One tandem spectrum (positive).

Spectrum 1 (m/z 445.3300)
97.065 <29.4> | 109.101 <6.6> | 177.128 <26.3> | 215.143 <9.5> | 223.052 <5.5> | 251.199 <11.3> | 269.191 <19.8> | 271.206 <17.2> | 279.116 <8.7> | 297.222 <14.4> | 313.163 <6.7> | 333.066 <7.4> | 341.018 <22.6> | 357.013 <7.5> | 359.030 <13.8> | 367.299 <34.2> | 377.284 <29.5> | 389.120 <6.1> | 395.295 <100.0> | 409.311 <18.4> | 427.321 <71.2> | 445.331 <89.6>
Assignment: Likely formula C28H44O4 ([M+H]+, ion C28H45O4+). Class: Steroids and steroid derivatives. Confidence 0.97. It comes off at 7.1 min.
Chance of each structure for C28H44O4 [M+H]+: COC(=O)C(C)CCCC(C)C1CCC2C3C(O)CC4=CC(=O)CCC4(C)C3CCC12C (in silico), p=0.13; none of these, p=0.87
Annotated peaks: 97.065 C6H9O+; 109.101 C8H13+; 177.128 C12H17O+; 215.143 C15H19O+; 269.191 C19H25O+; 271.206 C19H27O+; 297.222 C21H29O+; 367.299 C26H39O+ loss of C2H6O3; 377.284 C27H37O+ loss of CH8O3; 395.295 C27H39O2+ loss of CH6O2; 409.311 C28H41O2+ loss of 2 H2O; 427.321 C28H43O3+ loss of H2O; 445.331 precursor

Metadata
Sample origin: Homo sapiens
MS platform: LTQ Velos ETD
Method: LC-MS/MS lipidomics, positive mode
Material: cerebrospinal fluid
Clinical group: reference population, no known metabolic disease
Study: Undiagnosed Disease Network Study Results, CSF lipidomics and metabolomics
